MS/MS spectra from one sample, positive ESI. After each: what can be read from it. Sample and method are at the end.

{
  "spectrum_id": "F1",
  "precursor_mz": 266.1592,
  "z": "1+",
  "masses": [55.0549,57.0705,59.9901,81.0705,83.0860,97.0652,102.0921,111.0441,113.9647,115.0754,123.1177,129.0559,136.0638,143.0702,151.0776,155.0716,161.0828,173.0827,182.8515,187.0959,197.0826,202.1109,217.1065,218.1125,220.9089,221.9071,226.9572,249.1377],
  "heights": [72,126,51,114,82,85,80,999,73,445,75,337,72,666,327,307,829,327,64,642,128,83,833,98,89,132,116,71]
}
Ion formula C11H24NO6+; adduct and structure open. (p = 0.98). RT = 146 s.
Peak assignments: 217.1065 = C10H17O5+; 187.0959 = C9H15O4+; 161.0828 = C10H11NO+•; 143.0702 = C7H11O3+; 123.1177 = C9H15+; 115.0754 = C6H11O2+; 111.0441 = C6H7O2+; 97.0652 = C6H9O+; 83.0860 = C6H11+; 81.0705 = C6H9+; 57.0705 = C4H9+; 55.0549 = C4H7+

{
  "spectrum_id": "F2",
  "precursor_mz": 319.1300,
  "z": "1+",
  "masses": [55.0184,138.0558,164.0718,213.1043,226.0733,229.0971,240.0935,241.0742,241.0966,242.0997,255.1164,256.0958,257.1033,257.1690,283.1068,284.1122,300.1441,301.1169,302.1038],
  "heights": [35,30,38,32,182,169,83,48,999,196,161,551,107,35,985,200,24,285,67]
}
Likely formula C16H18N2O5 ([M+H]+, ion C16H19N2O5+). (p = 0.99). RT = 151 s.
Possible structures for C16H18N2O5 [M+H]+ (probability): 0.19 C=CC1=C(C)C(=O)NC1(O)C=C1NC(=O)C(CCC(=O)O)=C1C; 0.08 C=CC1=C(C)C(=O)NC1=CC1(O)NC(=O)C(CCC(=O)O)=C1C; 0.06 C=CC1=C(C)C(O)(C=C2NC(=O)C(CCC(=O)O)=C2C)NC1=O; 0.67 not listed
Peak assignments: 302.1038 = C16H16NO5+; 301.1169 = C16H17N2O4+; 283.1068 = C16H15N2O3+; 257.1033 = C15H15NO3+•; 256.0958 = C15H14NO3+; 241.0966 = C14H13N2O2+; 229.0971 = C13H13N2O2+; 226.0733 = C13H10N2O2+•

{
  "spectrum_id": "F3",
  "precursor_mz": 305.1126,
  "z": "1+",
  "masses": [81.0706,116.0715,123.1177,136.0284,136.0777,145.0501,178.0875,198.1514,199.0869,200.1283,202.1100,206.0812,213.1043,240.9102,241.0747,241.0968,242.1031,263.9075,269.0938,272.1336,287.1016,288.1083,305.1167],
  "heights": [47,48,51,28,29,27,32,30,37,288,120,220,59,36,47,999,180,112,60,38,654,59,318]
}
C15H17N2O5+ fits the precursor and fragments; [M+H]+ of C15H16N2O5. Structure not assigned. RT = 152 s.
Peak assignments: 287.1016 = C15H15N2O4+; 269.0938 = C15H13N2O3+; 241.0968 = C14H13N2O2+; 206.0812 = C11H12NO3+; 202.1100 = C12H14N2O+•; 116.0715 = C5H10NO2+; 81.0706 = C6H9+

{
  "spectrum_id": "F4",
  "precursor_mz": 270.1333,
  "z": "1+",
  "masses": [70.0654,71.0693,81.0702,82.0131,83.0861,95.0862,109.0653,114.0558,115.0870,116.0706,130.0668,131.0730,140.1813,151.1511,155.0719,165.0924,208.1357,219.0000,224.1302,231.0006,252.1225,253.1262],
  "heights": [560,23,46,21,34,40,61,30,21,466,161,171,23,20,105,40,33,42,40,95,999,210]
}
Likely formula C13H19NO5 ([M+H]+, ion C13H20NO5+). Class: Carboxylic acids and derivatives. (p = 0.97). RT = 153 s.
Possible structures for C13H19NO5 [M+H]+ (probability): 0.18 O=C(O)C1CCCCC1C(=O)N1CCCC1C(=O)O (in silico); 0.82 not listed
Peak assignments: 252.1225 = C13H18NO4+; 155.0719 = C11H9N+•; 131.0730 = C9H9N+•; 116.0706 = C5H10NO2+; 109.0653 = C7H9O+; 81.0702 = C6H9+; 70.0654 = C4H8N+

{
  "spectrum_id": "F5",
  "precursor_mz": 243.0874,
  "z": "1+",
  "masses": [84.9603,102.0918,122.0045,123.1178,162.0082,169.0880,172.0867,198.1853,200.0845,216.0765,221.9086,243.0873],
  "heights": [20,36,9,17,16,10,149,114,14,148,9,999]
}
lumichrome, Cc1cc2nc3[nH]c(=O)[nH]c(=O)c3nc2cc1C; C12H10N4O2, [M+H]+. No standard was run. Class: Pteridines and derivatives. (p = 0.95). RT = 156 s.
Possible structures for C12H10N4O2 [M+H]+ (probability): 0.95 lumichrome, Cc1cc2nc3[nH]c(=O)[nH]c(=O)c3nc2cc1C; 0.05 not listed
Peak assignments: 243.0873 = precursor; 216.0765 = C11H10N3O2+; 172.0867 = C10H10N3+

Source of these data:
Species: Homo sapiens
Instrument: Q Exactive
Preparation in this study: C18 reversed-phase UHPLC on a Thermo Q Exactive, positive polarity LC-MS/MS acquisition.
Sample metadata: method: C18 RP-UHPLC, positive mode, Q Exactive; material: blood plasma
Data set: ONR HumanStudy
